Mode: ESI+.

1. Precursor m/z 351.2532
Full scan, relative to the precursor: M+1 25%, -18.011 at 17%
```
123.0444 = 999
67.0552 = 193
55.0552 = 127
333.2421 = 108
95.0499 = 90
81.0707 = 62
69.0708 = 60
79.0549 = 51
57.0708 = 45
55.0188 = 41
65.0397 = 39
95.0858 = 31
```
The ion is C21H35O4+. Eluted at 436 s. Energy setting: 60.
Assigned peaks: 55.0188 C3H3O+; 55.0552 C4H7+; 57.0708 C4H9+; 67.0552 C5H7+; 69.0708 C5H9+; 79.0549 C6H7+; 81.0707 C6H9+; 95.0499 C6H7O+; 123.0444 C7H7O2+

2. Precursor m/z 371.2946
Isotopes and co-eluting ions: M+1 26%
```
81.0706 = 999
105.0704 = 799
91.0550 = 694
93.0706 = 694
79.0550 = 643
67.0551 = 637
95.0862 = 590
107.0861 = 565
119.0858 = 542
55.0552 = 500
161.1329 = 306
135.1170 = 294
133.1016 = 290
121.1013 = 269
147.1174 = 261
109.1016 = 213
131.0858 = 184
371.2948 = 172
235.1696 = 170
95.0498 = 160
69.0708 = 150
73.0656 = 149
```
The ion is C25H39O2+. Likely class: Steroids and steroid derivatives. Eluted at 438 s. Energy setting: 60.
Assigned peaks: 55.0552 C4H7+; 67.0551 C5H7+; 69.0708 C5H9+; 73.0656 C4H9O+; 79.0550 C6H7+; 81.0706 C6H9+; 91.0550 C7H7+; 93.0706 C7H9+; 95.0498 C6H7O+; 95.0862 C7H11+; 105.0704 C8H9+; 107.0861 C8H11+; 109.1016 C8H13+; 119.0858 C9H11+; 121.1013 C9H13+; 131.0858 C10H11+; 133.1016 C10H13+; 135.1170 C10H15+; 147.1174 C11H15+; 161.1329 C12H17+; 371.2948 C25H39O2+ precursor
Ranked candidates for C25H42O4 [M+H-2H2O]+: Methyl Deoxycholate, COC(=O)CCC(C)C1CCC2C3CCC4CC(O)CCC4(C)C3CC(O)C12C (0.08); COC(=O)CCC(C)C1CCC2C3CCC4CC(O)CCC4(C)C3C(O)CC12C (0.03); none of these (0.89)

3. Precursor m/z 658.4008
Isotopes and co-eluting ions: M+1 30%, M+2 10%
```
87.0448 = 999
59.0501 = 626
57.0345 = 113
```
Formula C30H56O14 ([M+NH4]+), rings plus double bonds: 3. No structure assigned. Eluted at 440 s. Energy setting: 60.
Assigned peaks: 57.0345 C3H5O+; 59.0501 C3H7O+; 87.0448 C4H7O2+

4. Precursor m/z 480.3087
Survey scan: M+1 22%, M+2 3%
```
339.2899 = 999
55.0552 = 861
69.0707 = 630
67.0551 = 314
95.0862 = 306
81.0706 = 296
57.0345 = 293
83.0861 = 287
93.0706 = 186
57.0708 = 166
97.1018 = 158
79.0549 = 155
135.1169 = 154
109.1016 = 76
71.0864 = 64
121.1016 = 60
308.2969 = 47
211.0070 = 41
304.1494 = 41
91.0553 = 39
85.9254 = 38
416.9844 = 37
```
Fragments are those of a lysophosphatidylethanolamine. Mass fits LPE 18:1, C23H46NO7P, as [M+H]+. Eluted at 443 s. Energy setting: 60.
Assigned peaks: 55.0552 C4H7+; 57.0345 C3H5O+; 57.0708 C4H9+; 67.0551 C5H7+; 69.0707 C5H9+; 71.0864 C5H11+; 79.0549 C6H7+; 81.0706 C6H9+; 83.0861 C6H11+; 93.0706 C7H9+; 95.0862 C7H11+; 97.1018 C7H13+; 109.1016 C8H13+; 121.1016 C9H13+; 135.1169 C10H15+; 308.2969 C20H38NO+

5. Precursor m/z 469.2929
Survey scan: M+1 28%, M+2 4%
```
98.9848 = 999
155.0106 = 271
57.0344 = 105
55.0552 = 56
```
[M+H]+ of LPG O-16:1, C22H45O8P. Eluted at 449 s. Energy setting: 60.
Assigned peaks: 55.0552 C4H7+; 57.0344 C3H5O+; 98.9848 H4O4P+; 155.0106 C3H8O5P+

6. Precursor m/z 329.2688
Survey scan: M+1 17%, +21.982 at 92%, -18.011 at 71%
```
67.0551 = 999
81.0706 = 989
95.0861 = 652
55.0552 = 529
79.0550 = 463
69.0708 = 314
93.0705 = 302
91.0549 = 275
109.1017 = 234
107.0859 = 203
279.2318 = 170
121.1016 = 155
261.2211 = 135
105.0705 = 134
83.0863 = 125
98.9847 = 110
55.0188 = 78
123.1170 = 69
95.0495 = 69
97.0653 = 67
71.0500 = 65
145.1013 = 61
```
Ion C19H37O4+, likely [M+H]+ of C19H36O4; structure open. Eluted at 451 s. Energy setting: 60.
Assigned peaks: 55.0188 C3H3O+; 55.0552 C4H7+; 67.0551 C5H7+; 69.0708 C5H9+; 71.0500 C4H7O+; 79.0550 C6H7+; 81.0706 C6H9+; 83.0863 C6H11+; 91.0549 C7H7+; 93.0705 C7H9+; 95.0495 C6H7O+; 95.0861 C7H11+; 97.0653 C6H9O+; 105.0705 C8H9+; 107.0859 C8H11+; 109.1017 C8H13+; 121.1016 C9H13+; 123.1170 C9H15+; 145.1013 C11H13+

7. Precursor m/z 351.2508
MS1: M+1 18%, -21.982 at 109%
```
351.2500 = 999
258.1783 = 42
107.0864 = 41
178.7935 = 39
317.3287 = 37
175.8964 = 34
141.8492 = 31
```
Not annotated. Eluted at 451 s. Energy setting: 60.

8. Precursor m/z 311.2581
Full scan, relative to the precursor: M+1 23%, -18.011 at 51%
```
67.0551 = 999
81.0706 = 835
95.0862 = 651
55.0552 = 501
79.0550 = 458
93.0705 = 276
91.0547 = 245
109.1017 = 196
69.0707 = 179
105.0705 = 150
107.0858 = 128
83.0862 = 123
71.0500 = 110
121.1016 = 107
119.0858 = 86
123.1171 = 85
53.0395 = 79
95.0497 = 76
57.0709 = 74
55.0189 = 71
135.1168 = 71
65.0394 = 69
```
The ion is C19H35O3+. Eluted at 451 s. Energy setting: 60.
Assigned peaks: 53.0395 C4H5+; 55.0189 C3H3O+; 55.0552 C4H7+; 57.0709 C4H9+; 65.0394 C5H5+; 67.0551 C5H7+; 69.0707 C5H9+; 71.0500 C4H7O+; 79.0550 C6H7+; 81.0706 C6H9+; 83.0862 C6H11+; 91.0547 C7H7+; 93.0705 C7H9+; 95.0497 C6H7O+; 95.0862 C7H11+; 105.0705 C8H9+; 107.0858 C8H11+; 109.1017 C8H13+; 119.0858 C9H11+; 121.1016 C9H13+; 123.1171 C9H15+; 135.1168 C10H15+

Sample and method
Source: Rattus norvegicus
Acquired on: Thermo Q Exactive Orbitrap
Health: healthy control
Treatment: normal saline (control)
Material: feces
This injection: chromatography: Reversed phase; ACQUITY UPLC HSS T3 (100 x 2.1mm, 1.8um); duration: 2 weeks
Project: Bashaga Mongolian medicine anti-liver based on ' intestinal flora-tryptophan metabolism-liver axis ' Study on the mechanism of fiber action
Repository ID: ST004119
